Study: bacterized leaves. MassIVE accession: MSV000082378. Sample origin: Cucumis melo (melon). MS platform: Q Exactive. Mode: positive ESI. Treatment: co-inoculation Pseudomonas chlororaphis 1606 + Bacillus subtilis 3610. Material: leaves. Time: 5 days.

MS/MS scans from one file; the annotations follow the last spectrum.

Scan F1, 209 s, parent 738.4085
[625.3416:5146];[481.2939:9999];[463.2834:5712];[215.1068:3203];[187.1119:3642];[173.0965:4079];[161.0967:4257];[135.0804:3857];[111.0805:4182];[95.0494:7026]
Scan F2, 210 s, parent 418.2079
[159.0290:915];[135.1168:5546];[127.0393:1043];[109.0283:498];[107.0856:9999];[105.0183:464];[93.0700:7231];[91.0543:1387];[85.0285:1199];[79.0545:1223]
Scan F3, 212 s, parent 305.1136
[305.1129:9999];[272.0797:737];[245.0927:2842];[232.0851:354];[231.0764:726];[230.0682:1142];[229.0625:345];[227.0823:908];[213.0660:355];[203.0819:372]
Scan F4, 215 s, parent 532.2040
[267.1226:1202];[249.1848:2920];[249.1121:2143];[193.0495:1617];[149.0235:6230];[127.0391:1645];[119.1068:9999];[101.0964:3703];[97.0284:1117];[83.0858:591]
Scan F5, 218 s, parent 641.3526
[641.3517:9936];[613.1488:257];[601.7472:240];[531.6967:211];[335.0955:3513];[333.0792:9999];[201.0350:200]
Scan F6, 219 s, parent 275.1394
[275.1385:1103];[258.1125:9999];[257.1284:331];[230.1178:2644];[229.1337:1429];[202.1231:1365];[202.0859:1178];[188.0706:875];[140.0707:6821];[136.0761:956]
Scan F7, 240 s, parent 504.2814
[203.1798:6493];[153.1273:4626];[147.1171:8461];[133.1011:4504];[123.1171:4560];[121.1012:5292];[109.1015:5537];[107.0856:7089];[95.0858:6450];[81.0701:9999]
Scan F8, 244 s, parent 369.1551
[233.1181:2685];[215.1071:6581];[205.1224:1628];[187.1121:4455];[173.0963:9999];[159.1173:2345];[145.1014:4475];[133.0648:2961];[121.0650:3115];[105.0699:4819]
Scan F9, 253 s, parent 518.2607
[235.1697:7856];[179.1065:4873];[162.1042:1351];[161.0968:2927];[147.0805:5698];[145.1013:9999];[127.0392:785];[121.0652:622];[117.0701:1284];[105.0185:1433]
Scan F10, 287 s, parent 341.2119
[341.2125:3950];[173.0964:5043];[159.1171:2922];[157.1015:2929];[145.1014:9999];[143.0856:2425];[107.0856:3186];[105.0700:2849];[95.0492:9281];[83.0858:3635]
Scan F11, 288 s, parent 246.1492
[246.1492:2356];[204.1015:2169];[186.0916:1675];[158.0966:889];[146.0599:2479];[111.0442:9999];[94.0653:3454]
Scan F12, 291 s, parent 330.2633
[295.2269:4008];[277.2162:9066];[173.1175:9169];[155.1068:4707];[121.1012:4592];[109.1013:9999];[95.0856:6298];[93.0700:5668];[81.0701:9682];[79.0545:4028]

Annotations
F1 (738.4085): The ion is C38H60NO13+.
Annotated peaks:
- m/z 95.0494 C6H7O+
- m/z 111.0805 C7H11O+
- m/z 135.0804 C9H11O+
- m/z 161.0967 C11H13O+
- m/z 173.0965 C12H13O+
- m/z 187.1119 C13H15O+
- m/z 215.1068 C14H15O2+
- m/z 481.2939 C30H41O5+
F2 (418.2079): Likely formula C19H28O9 ([M+NH4]+, ion C19H32NO9+).
Annotated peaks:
- m/z 79.0545 C6H7+
- m/z 85.0285 C4H5O2+
- m/z 91.0543 C7H7+
- m/z 93.0700 C7H9+
- m/z 105.0183 C3H5O4+
- m/z 107.0856 C8H11+
- m/z 109.0283 C6H5O2+
- m/z 127.0393 C6H7O3+
- m/z 135.1168 C10H15+
- m/z 159.0290 C6H7O5+
F3 (305.1136): The ion is C15H17N2O5+.
Annotated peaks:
- m/z 203.0819 C11H11N2O2+ (loss of C4H6O3)
- m/z 213.0660 C12H9N2O2+ (loss of C3H8O3)
- m/z 227.0823 C13H11N2O2+ (loss of C2H6O3)
- m/z 230.0682 C12H10N2O3+•
- m/z 231.0764 C12H11N2O3+ (loss of C3H6O2)
- m/z 232.0851 C12H12N2O3+•
- m/z 245.0927 C13H13N2O3+ (loss of C2H4O2)
- m/z 272.0797 C14H12N2O4+•
- m/z 305.1129 C15H17N2O5+ (precursor)
F4 (532.2040): Likely formula C23H30O13 ([M+NH4]+, ion C23H34NO13+).
Annotated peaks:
- m/z 83.0858 C6H11+
- m/z 97.0284 C5H5O2+
- m/z 101.0964 C6H13O+
- m/z 119.1068 C6H15O2+
- m/z 127.0391 C6H7O3+
- m/z 149.0235 C8H5O3+
- m/z 193.0495 C10H9O4+
- m/z 249.1121 C14H17O4+
- m/z 249.1848 C16H25O2+
- m/z 267.1226 C14H19O5+
F5 (641.3526): Likely formula C31H54O12 ([M+Na]+, ion C31H54NaO12+).
Annotated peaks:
- m/z 333.0792 C11H18NaO10+
- m/z 335.0955 C11H20NaO10+
- m/z 641.3517 C31H54NaO12+ (precursor)
F6 (275.1394): The ion is C15H19N2O3+.
Annotated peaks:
- m/z 136.0761 C8H10NO+ (loss of C7H9NO2)
- m/z 140.0707 C7H10NO2+ (loss of C8H9NO)
- m/z 188.0706 C11H10NO2+ (loss of C4H9NO)
- m/z 202.0859 C12H12NO2+ (loss of C3H7NO)
- m/z 202.1231 C13H16NO+ (loss of C2H3NO2)
- m/z 229.1337 C14H17N2O+ (loss of CH2O2)
- m/z 230.1178 C14H16NO2+ (loss of CH3NO)
- m/z 258.1125 C15H16NO3+ (loss of NH3)
- m/z 275.1385 C15H19N2O3+ (precursor)
F7 (504.2814): Likely formula C24H38O10 ([M+NH4]+, ion C24H42NO10+).
Annotated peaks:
- m/z 81.0701 C6H9+
- m/z 95.0858 C7H11+
- m/z 107.0856 C8H11+
- m/z 109.1015 C8H13+
- m/z 121.1012 C9H13+
- m/z 123.1171 C9H15+
- m/z 133.1011 C10H13+
- m/z 147.1171 C11H15+
- m/z 153.1273 C10H17O+
- m/z 203.1798 C15H23+
F8 (369.1551): Likely formula C18H24O8 ([M+H]+, ion C18H25O8+).
Annotated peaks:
- m/z 105.0699 C8H9+
- m/z 121.0650 C8H9O+
- m/z 133.0648 C9H9O+
- m/z 145.1014 C11H13+
- m/z 159.1173 C12H15+
- m/z 173.0963 C12H13O+ (loss of C6H12O7)
- m/z 187.1121 C13H15O+ (loss of C5H10O7)
- m/z 205.1224 C13H17O2+ (loss of C5H8O6)
- m/z 215.1071 C14H15O2+ (loss of C4H10O6)
- m/z 233.1181 C14H17O3+ (loss of C4H8O5)
F9 (518.2607): Likely formula C24H36O11 ([M+NH4]+, ion C24H40NO11+).
Annotated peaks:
- m/z 105.0185 C3H5O4+
- m/z 117.0701 C9H9+
- m/z 121.0652 C8H9O+
- m/z 127.0392 C6H7O3+
- m/z 145.1013 C11H13+
- m/z 147.0805 C10H11O+
- m/z 161.0968 C11H13O+
- m/z 162.1042 C11H14O+•
- m/z 179.1065 C11H15O2+
- m/z 235.1697 C15H23O2+
F10 (341.2119): The ion is C22H29O3+.
Annotated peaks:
- m/z 83.0858 C6H11+
- m/z 95.0492 C6H7O+
- m/z 105.0700 C8H9+
- m/z 107.0856 C8H11+
- m/z 143.0856 C11H11+ (loss of C11H18O3)
- m/z 145.1014 C11H13+ (loss of C11H16O3)
- m/z 157.1015 C12H13+ (loss of C10H16O3)
- m/z 159.1171 C12H15+ (loss of C10H14O3)
- m/z 173.0964 C12H13O+ (loss of C10H16O2)
- m/z 341.2125 C22H29O3+ (precursor)
F11 (246.1492): Likely formula C15H19NO2 ([M+H]+, ion C15H20NO2+).
Annotated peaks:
- m/z 94.0653 C6H8N+ (loss of C9H12O2)
- m/z 111.0442 C6H7O2+ (loss of C9H13N)
- m/z 146.0599 C9H8NO+ (loss of C6H12O)
- m/z 158.0966 C11H12N+ (loss of C4H8O2)
- m/z 186.0916 C12H12NO+ (loss of C3H8O)
- m/z 204.1015 C12H14NO2+ (loss of C3H6)
- m/z 246.1492 C15H20NO2+ (precursor)
F12 (330.2633): Likely formula C18H32O4 ([M+NH4]+, ion C18H36NO4+).
Annotated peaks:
- m/z 79.0545 C6H7+
- m/z 81.0701 C6H9+
- m/z 93.0700 C7H9+
- m/z 95.0856 C7H11+
- m/z 109.1013 C8H13+
- m/z 121.1012 C9H13+
- m/z 155.1068 C9H15O2+ (loss of C9H21NO2)
- m/z 173.1175 C9H17O3+ (loss of C9H19NO)
- m/z 277.2162 C18H29O2+ (loss of 2 H2O + NH3)
- m/z 295.2269 C18H31O3+ (loss of H2O + NH3)
